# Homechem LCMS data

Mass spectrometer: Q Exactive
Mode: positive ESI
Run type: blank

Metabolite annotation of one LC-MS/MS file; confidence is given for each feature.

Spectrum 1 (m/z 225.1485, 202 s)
93.0699 29 C7H9+
95.0855 27 C7H11+
97.0648 29 C6H9O+
99.0441 82 C5H7O2+
109.0649 34 C7H9O+
111.0804 94 C7H11O+
119.0855 40 C9H11+
121.0648 27 C8H9O+
123.0804 27
125.0961 36
135.0806 28
137.0961 28 C9H13O+ (loss of C4H8O2)
139.0754 46 C8H11O2+ (loss of C5H10O)
149.0962 65 C10H13O+ (loss of C3H8O2)
179.1430 39 C12H19O+ (loss of CH2O2)
189.1274 31 C13H17O+ (loss of 2 H2O)
207.1378 100 C13H19O2+ (loss of H2O)
225.1481 90 precursor
Assignment: Likely formula C13H20O3 ([M+H]+, ion C13H21O3+). (p = 0.88)

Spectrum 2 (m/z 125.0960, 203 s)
79.0544 22 C6H7+ (loss of C2H6O)
81.0700 24 C6H9+ (loss of C2H4O)
83.0493 29 C5H7O+ (loss of C3H6)
83.0856 4 C6H11+ (loss of C2H2O)
91.0542 5 C7H7+ (loss of CH6O)
97.0648 14 C6H9O+ (loss of C2H4)
97.1012 15 C7H13+ (loss of CO)
105.0700 4
107.0855 44 C8H11+ (loss of H2O)
109.0648 2 C7H9O+ (loss of CH4)
111.0440 2
125.0961 100
Assignment: The ion is C8H13O+. (p = 1.00)

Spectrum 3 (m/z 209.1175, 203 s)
93.0699 42 C7H9+
99.0441 49 C5H7O2+
105.0699 36 C8H9+
107.0855 43 C8H11+
109.0648 74 C7H9O+
121.0647 32 C8H9O+ (loss of C4H8O2)
121.1011 32
123.0804 52
133.1011 58
145.1012 87 C11H13+ (loss of CH2O2 + H2O)
149.0598 36 C9H9O2+ (loss of C3H8O)
149.0961 29 C10H13O+ (loss of C2H4O2)
151.1118 86 C10H15O+ (loss of C2H2O2)
163.1118 69 C11H15O+ (loss of CH2O2)
173.1326 30
191.1067 100 C12H15O2+ (loss of H2O)
191.1428 43
209.1174 38 precursor
Assignment: The ion is C12H17O3+. (p = 1.00)

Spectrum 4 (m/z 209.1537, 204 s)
93.0700 48 C7H9+
99.0441 71 C5H7O2+
105.0699 36 C8H9+
107.0856 48 C8H11+
109.0649 52 C7H9O+
121.0648 37 C8H9O+ (loss of C5H12O)
121.1012 39
123.0804 53
133.1012 63
145.1012 44 C11H13+ (loss of C2H8O2)
149.0597 47
151.1118 100 C10H15O+ (loss of C3H6O)
163.1118 35 C11H15O+ (loss of C2H6O)
173.1325 36 C13H17+ (loss of 2 H2O)
177.0547 33
191.1067 41
191.1429 41 C13H19O+ (loss of H2O)
209.1537 68 precursor
Assignment: The ion is C13H21O2+. (p = 1.00)

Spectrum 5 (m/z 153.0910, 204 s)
79.0544 7 C6H7+ (loss of C3H6O2)
81.0701 10 C6H9+ (loss of C3H4O2)
91.0542 6 C7H7+ (loss of C2H6O2)
93.0699 20 C7H9+ (loss of C2H4O2)
95.0492 23 C6H7O+ (loss of C3H6O)
107.0855 16 C8H11+ (loss of CH2O2)
109.0648 24 C7H9O+ (loss of C2H4O)
111.0441 13 C6H7O2+ (loss of C3H6)
111.0805 82 C7H11O+ (loss of C2H2O)
125.0597 9 C7H9O2+ (loss of C2H4)
125.0961 7
135.0804 19
153.0910 100 precursor
Assignment: The ion is C9H13O2+. Possibly formed in the source. (p = 1.00)

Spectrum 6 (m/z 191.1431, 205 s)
91.0543 14 C7H7+
93.0699 17 C7H9+ (loss of C6H10O)
95.0492 14 C6H7O+ (loss of C7H12)
105.0699 47 C8H9+ (loss of C5H10O)
107.0856 26 C8H11+ (loss of C5H8O)
109.0648 39 C7H9O+ (loss of C6H10)
119.0856 32 C9H11+ (loss of C4H8O)
121.1012 17
131.0855 50 C10H11+ (loss of C3H8O)
133.1012 100
135.0804 22
145.1012 67 C11H13+ (loss of C2H6O)
147.1168 26 C11H15+ (loss of C2H4O)
149.0962 20 C10H13O+ (loss of C3H6)
149.1326 23 C11H17+ (loss of C2H2O)
173.0962 17
173.1326 52 C13H17+ (loss of H2O)
191.1430 74 precursor
Assignment: The ion is C13H19O+. (p = 1.00)

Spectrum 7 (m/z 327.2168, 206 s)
81.0700 35 C6H9+
83.0493 36 C5H7O+
93.0700 54 C7H9+
95.0493 48 C6H7O+
95.0855 41 C7H11+
97.0646 35 C6H9O+
99.0440 45 C5H7O2+
105.0700 32 C8H9+
107.0856 75 C8H11+
109.0649 59 C7H9O+
111.0806 34 C7H11O+
123.0804 55
125.0961 100
127.0752 30 C7H11O2+
133.1013 35
137.0598 47 C8H9O2+
143.1065 48 C8H15O2+
163.0757 35 C10H11O2+
Assignment: Likely formula C18H30O5 ([M+H]+, ion C18H31O5+). (p = 0.93)

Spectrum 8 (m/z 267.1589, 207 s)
99.0440 13 C5H7O2+
121.0648 16 C8H9O+
135.0803 13
139.0754 18 C8H11O2+
147.0805 13 C10H11O+
151.0754 100 C9H11O2+
152.0832 89 C9H12O2+•
163.0752 17 C10H11O2+
165.0547 13 C9H9O3+
166.0625 81 C9H10O3+•
177.0912 15 C11H13O2+ (loss of C4H10O2)
178.0989 28 C11H14O2+•
179.1066 27 C11H15O2+ (loss of C4H8O2)
192.0779 13 C11H12O3+•
210.0885 28 C11H14O4+•
221.0811 13
249.1483 15 C15H21O3+ (loss of H2O)
267.1578 34 precursor
Assignment: The ion is C15H23O4+. (p = 1.00)

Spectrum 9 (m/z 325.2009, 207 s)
95.0492 35 C6H7O+
95.0855 36 C7H11+
97.0648 47 C6H9O+
99.0441 100 C5H7O2+
107.0855 50 C8H11+
109.0648 39 C7H9O+
111.0805 41 C7H11O+
123.0804 42
125.0597 47 C7H9O2+
125.0961 40
145.1015 42 C11H13+
163.1119 44 C11H15O+
205.1223 48 C13H17O2+
209.1168 71 C12H17O3+
223.1328 36 C13H19O3+
289.1797 43 C18H25O3+ (loss of 2 H2O)
307.1906 60 C18H27O4+ (loss of H2O)
325.1994 86 precursor
Assignment: Ion formula probably C18H29O5+. (p = 0.88)

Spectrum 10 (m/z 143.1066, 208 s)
79.0181 42
79.0544 14 C6H7+ (loss of C2H8O2)
81.0701 14 C6H9+ (loss of C2H6O2)
83.0493 26 C5H7O+ (loss of C3H8O)
83.0857 26 C6H11+ (loss of C2H4O2)
85.0649 86 C5H9O+ (loss of C3H6O)
88.0233 19
95.0854 7 C7H11+ (loss of CH4O2)
97.0648 17 C6H9O+ (loss of C2H6O)
97.1012 50 C7H13+ (loss of CH2O2)
99.0440 6 C5H7O2+ (loss of C3H8)
107.0855 100 C8H11+ (loss of 2 H2O)
115.0754 6 C6H11O2+ (loss of C2H4)
120.0239 5
125.0961 83
128.0620 27
143.1066 39 precursor
Assignment: The ion is C8H15O2+. (p = 1.00) May be an in-source fragment of 7.

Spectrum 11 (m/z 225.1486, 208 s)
93.0699 13 C7H9+
95.0856 13 C7H11+
97.0649 14 C6H9O+
109.0648 12 C7H9O+
111.0805 100 C7H11O+
119.0854 16 C9H11+
127.0753 24 C7H11O2+ (loss of C6H10O)
133.1012 14
139.0753 57 C8H11O2+ (loss of C5H10O)
147.1169 12 C11H15+ (loss of C2H6O3)
151.0391 32
151.1117 16 C10H15O+ (loss of C3H6O2)
161.1326 16 C12H17+ (loss of CH2O2 + H2O)
179.0704 23
179.1430 44 C12H19O+ (loss of CH2O2)
189.1274 24 C13H17O+ (loss of 2 H2O)
207.1380 85 C13H19O2+ (loss of H2O)
225.1485 92 precursor
Assignment: The ion is C13H21O3+. (p = 1.00)

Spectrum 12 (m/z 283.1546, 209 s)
79.0544 13 C6H7+
81.0701 11 C6H9+
93.0699 25 C7H9+
95.0492 8 C6H7O+
95.0855 28 C7H11+
99.0441 9 C5H7O2+
107.0491 10 C7H7O+
107.0855 27 C8H11+
117.0699 7 C9H9+
119.0855 13 C9H11+
121.0648 7 C8H9O+
121.1011 16
135.1168 68 C10H15+
145.1012 39 C11H13+
163.1118 100 C11H15O+
181.1224 16 C11H17O2+
227.1279 88 C12H19O4+ (loss of C3H4O)
283.1534 26 precursor
Assignment: The ion is C15H23O5+. (p = 1.00)

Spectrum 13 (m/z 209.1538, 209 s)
93.0700 13 C7H9+
95.0855 10 C7H11+
99.0441 25 C5H7O2+
99.0805 10 C6H11O+
107.0856 17 C8H11+
109.0649 19 C7H9O+
121.1012 16
123.0804 20
133.1012 17
149.0599 9
149.0963 15 C10H13O+ (loss of C3H8O)
149.1325 12 C11H17+ (loss of C2H4O2)
151.1118 29 C10H15O+ (loss of C3H6O)
153.0911 12 C9H13O2+ (loss of C4H8)
165.1275 100 C11H17O+ (loss of C2H4O)
173.1326 11 C13H17+ (loss of 2 H2O)
191.1430 11 C13H19O+ (loss of H2O)
209.1537 56 precursor
Assignment: The ion is C13H21O2+. (p = 1.00)

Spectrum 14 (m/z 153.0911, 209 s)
79.0545 9 C6H7+ (loss of C3H6O2)
81.0701 7 C6H9+ (loss of C3H4O2)
91.0543 7 C7H7+ (loss of C2H6O2)
93.0700 29 C7H9+ (loss of C2H4O2)
95.0492 11 C6H7O+ (loss of C3H6O)
107.0856 21 C8H11+ (loss of CH2O2)
109.0649 16 C7H9O+ (loss of C2H4O)
111.0442 6 C6H7O2+ (loss of C3H6)
111.0805 100 C7H11O+ (loss of C2H2O)
125.0598 4 C7H9O2+ (loss of C2H4)
125.0962 15
135.0804 22
153.0911 94 precursor
Assignment: The ion is C9H13O2+. (p = 1.00)

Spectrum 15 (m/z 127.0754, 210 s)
79.0545 4 C6H7+ (loss of CH4O2)
81.0701 17 C6H9+ (loss of CH2O2)
83.0493 100 C5H7O+ (loss of C2H4O)
99.0804 5 C6H11O+ (loss of CO)
109.0648 9 C7H9O+ (loss of H2O)
109.1012 14
127.0754 14 precursor
Assignment: The ion is C7H11O2+. (p = 1.00)

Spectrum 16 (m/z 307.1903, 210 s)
93.0699 11 C7H9+
95.0492 10 C6H7O+
95.0854 11 C7H11+
99.0441 20 C5H7O2+
105.0700 9 C8H9+
107.0855 12 C8H11+
109.0648 15 C7H9O+
119.0854 9 C9H11+
121.0649 14 C8H9O+
121.1011 9
123.0805 14
135.0804 10
137.0960 9 C9H13O+
149.0961 14 C10H13O+
161.0960 12 C11H13O+
163.1117 14 C11H15O+
289.1796 23 C18H25O3+ (loss of H2O)
307.1887 100 precursor
Assignment: The ion is C18H27O4+. (p = 0.97)

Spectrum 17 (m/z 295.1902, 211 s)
95.0856 30 C7H11+
99.0441 36 C5H7O2+
107.0855 34 C8H11+
109.0648 36 C7H9O+
111.0805 30 C7H11O+
125.0597 33 C7H9O2+
125.0961 48
127.0753 50 C7H11O2+
133.1013 31
149.0962 37 C10H13O+
151.1118 35 C10H15O+
153.0910 62 C9H13O2+
167.1067 57 C10H15O2+
195.1015 37 C11H15O3+
209.1171 52 C12H17O3+ (loss of C5H10O)
237.0911 51
277.1796 51 C17H25O3+ (loss of H2O)
295.1888 100 precursor
Assignment: The ion is C17H27O4+. (p = 0.99)

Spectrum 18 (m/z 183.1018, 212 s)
81.0701 23 C6H9+
93.0700 26 C7H9+ (loss of C3H6O3)
95.0492 100 C6H7O+ (loss of C4H8O2)
95.0856 50 C7H11+ (loss of C3H4O3)
97.0648 30 C6H9O+ (loss of C4H6O2)
99.0441 66 C5H7O2+ (loss of C5H8O)
119.0856 28 C9H11+ (loss of CH2O2 + H2O)
123.0441 64 C7H7O2+ (loss of C3H8O)
123.0805 88
125.0597 52 C7H9O2+ (loss of C3H6O)
137.0961 38 C9H13O+ (loss of CH2O2)
137.1325 23
140.0469 18 C7H8O3+•
147.0805 38 C10H11O+ (loss of 2 H2O)
155.0704 21 C8H11O3+ (loss of C2H4)
155.1065 22 C9H15O2+ (loss of CO)
165.0911 81 C10H13O2+ (loss of H2O)
183.1015 48 precursor
Assignment: The ion is C10H15O3+. (p = 1.00)

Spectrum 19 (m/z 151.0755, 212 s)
79.0544 6 C6H7+ (loss of C3H4O2)
81.0700 5 C6H9+ (loss of C3H2O2)
93.0699 6 C7H9+ (loss of C2H2O2)
95.0855 13 C7H11+ (loss of C2O2)
105.0699 30 C8H9+ (loss of CH2O2)
123.0804 100
133.0647 4 C9H9O+ (loss of H2O)
151.0754 11 precursor
Assignment: The ion is C9H11O2+. (p = 1.00)

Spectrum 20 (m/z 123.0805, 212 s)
79.0544 7 C6H7+ (loss of C2H4O)
81.0700 12 C6H9+ (loss of C2H2O)
93.0699 5 C7H9+ (loss of CH2O)
95.0491 5 C6H7O+ (loss of C2H4)
95.0855 24 C7H11+ (loss of CO)
105.0699 4 C8H9+ (loss of H2O)
123.0804 100
Assignment: The ion is C8H11O+. (p = 1.00)

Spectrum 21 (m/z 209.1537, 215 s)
93.0699 44 C7H9+
95.0855 39 C7H11+
99.0440 32 C5H7O2+
107.0855 56 C8H11+
109.0648 31 C7H9O+
121.0648 41 C8H9O+ (loss of C5H12O)
121.1012 50
123.0804 61
133.1011 49
135.0803 35
149.0598 52
149.0961 41 C10H13O+ (loss of C3H8O)
149.1325 39 C11H17+ (loss of C2H4O2)
151.1118 100 C10H15O+ (loss of C3H6O)
173.1325 34 C13H17+ (loss of 2 H2O)
177.0547 38
191.1430 53 C13H19O+ (loss of H2O)
209.1539 76 precursor
Assignment: The ion is C13H21O2+. (p = 1.00)

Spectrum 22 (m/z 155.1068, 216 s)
81.0700 12 C6H9+ (loss of C3H6O2)
85.0285 21 C4H5O2+ (loss of C5H10)
85.0650 11 C5H9O+ (loss of C4H6O)
93.0699 21 C7H9+ (loss of C2H6O2)
95.0492 31 C6H7O+ (loss of C3H8O)
95.0855 100 C7H11+ (loss of C2H4O2)
97.0648 46 C6H9O+ (loss of C3H6O)
99.0441 30 C5H7O2+ (loss of C4H8)
99.0805 10 C6H11O+ (loss of C3H4O)
109.0648 12 C7H9O+ (loss of C2H6O)
109.1012 54 C8H13+ (loss of CH2O2)
111.0803 11 C7H11O+ (loss of C2H4O)
113.9637 36
119.0853 10 C9H11+ (loss of 2 H2O)
123.0440 12
131.9741 14
137.0962 27 C9H13O+ (loss of H2O)
155.1066 76 precursor
Assignment: The ion is C9H15O2+. (p = 1.00)

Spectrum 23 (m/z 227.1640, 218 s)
85.0648 55 C5H9O+
93.0699 61 C7H9+
95.0492 95 C6H7O+
105.0698 49 C8H9+
107.0856 77 C8H11+
109.0647 43 C7H9O+
109.1011 55 C8H13+
121.0649 50 C8H9O+
121.1012 57
123.0803 79
125.0962 57
137.0962 53 C9H13O+ (loss of C4H10O2)
145.1011 75 C11H13+ (loss of C2H10O3)
163.1119 100 C11H15O+ (loss of C2H8O2)
167.1069 43 C10H15O2+ (loss of C3H8O)
173.0962 50
183.1016 80 C10H15O3+ (loss of C3H8)
191.1064 65
Assignment: The ion is C13H23O3+. (p = 0.93)

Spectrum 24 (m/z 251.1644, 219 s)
81.0700 46 C6H9+
85.0650 59 C5H9O+
93.0700 67 C7H9+
95.0856 62 C7H11+
99.0441 70 C5H7O2+
105.0701 65 C8H9+
107.0855 66 C8H11+
109.0648 60 C7H9O+
119.0855 45 C9H11+
121.1011 42
123.0805 64
133.1012 50
135.0802 53
145.1013 51 C11H13+
147.1169 67 C11H15+
175.1118 74
233.1537 73 C15H21O2+ (loss of H2O)
251.1633 100 precursor
Assignment: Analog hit: 2-Methyl-6-methylidene-9-propan-2-yl-11-oxatricyclo[6.2.1.01,5]undecan-8-ol | C=C1CC2(O)OC3(CC2C(C)C)C(C)CCC13 | [M+H-H2O]+ | delta +31.9898 | +O2. Ion formula C15H23O3+. The scaffold is a hypothesis.

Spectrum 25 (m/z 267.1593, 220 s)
93.0700 39 C7H9+
95.0856 35 C7H11+
97.0648 30 C6H9O+
99.0441 40 C5H7O2+
107.0856 34 C8H11+
109.0648 43 C7H9O+
111.0807 38 C7H11O+
119.0857 34 C9H11+
121.1014 37
123.0806 39
135.0805 42
149.0962 41 C10H13O+
189.1273 32 C13H17O+ (loss of C2H6O3)
191.1068 34 C12H15O2+ (loss of C3H8O2)
209.1174 100 C12H17O3+ (loss of C3H6O)
231.1385 30 C15H19O2+ (loss of 2 H2O)
249.1483 50 C15H21O3+ (loss of H2O)
267.1584 78 precursor
Assignment: The ion is C15H23O4+. (p = 1.00)

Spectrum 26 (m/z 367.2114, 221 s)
81.0700 12 C6H9+
93.0699 26 C7H9+
95.0492 18 C6H7O+
95.0856 15 C7H11+
99.0441 100 C5H7O2+
99.0805 27 C6H11O+
107.0856 17 C8H11+
109.0649 55 C7H9O+
119.0855 15 C9H11+
123.0805 29
125.0598 21 C7H9O2+
127.0754 16 C7H11O2+
137.0962 24 C9H13O+
147.0806 13 C10H11O+
165.0912 40 C10H13O2+
183.1019 15 C10H15O3+
349.1998 16 C20H29O5+ (loss of H2O)
367.2100 77 precursor
Assignment: Ion formula probably C20H31O6+. (p = 0.67)

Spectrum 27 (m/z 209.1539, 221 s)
79.0544 40 C6H7+
81.0700 47 C6H9+
93.0699 88 C7H9+
95.0855 79 C7H11+
99.0441 27 C5H7O2+
107.0855 86 C8H11+
119.0855 28 C9H11+ (loss of C4H10O2)
121.0648 32 C8H9O+ (loss of C5H12O)
121.1012 49
123.0804 36
123.1168 39 C9H15+ (loss of C4H6O2)
133.1012 39
135.1168 76 C10H15+ (loss of C3H6O2)
139.1117 100 C9H15O+ (loss of C4H6O)
145.1012 67 C11H13+ (loss of C2H8O2)
151.1118 63 C10H15O+ (loss of C3H6O)
163.1118 75 C11H15O+ (loss of C2H6O)
209.1536 81 precursor
Assignment: The ion is C13H21O2+. (p = 1.00)

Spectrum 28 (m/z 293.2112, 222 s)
93.0699 26 C7H9+
99.0805 37 C6H11O+
105.0700 36 C8H9+
107.0856 66 C8H11+
119.0856 27 C9H11+
123.0805 66
125.0961 41
127.1117 100 C8H15O+
133.1012 25
147.1168 33 C11H15+
149.0961 44 C10H13O+
155.1066 36 C9H15O2+
165.1275 29 C11H17O+
171.1169 26
175.1483 29 C13H19+
189.1274 58 C13H17O+
275.2006 36 C18H27O2+ (loss of H2O)
293.2115 48 precursor
Assignment: The ion is C18H29O3+. (p = 1.00)

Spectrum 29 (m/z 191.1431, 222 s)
91.0543 6 C7H7+
93.0699 8 C7H9+ (loss of C6H10O)
105.0699 21 C8H9+ (loss of C5H10O)
107.0856 10 C8H11+ (loss of C5H8O)
119.0855 9 C9H11+ (loss of C4H8O)
121.1012 8
131.0856 28 C10H11+ (loss of C3H8O)
133.0652 6 C9H9O+ (loss of C4H10)
133.1012 100
135.0804 8
145.1012 22 C11H13+ (loss of C2H6O)
147.1168 7 C11H15+ (loss of C2H4O)
149.0963 8 C10H13O+ (loss of C3H6)
149.1327 9 C11H17+ (loss of C2H2O)
163.1120 6 C11H15O+ (loss of C2H4)
173.0965 9
173.1326 36 C13H17+ (loss of H2O)
191.1431 33 precursor
Assignment: The ion is C13H19O+. (p = 1.00)
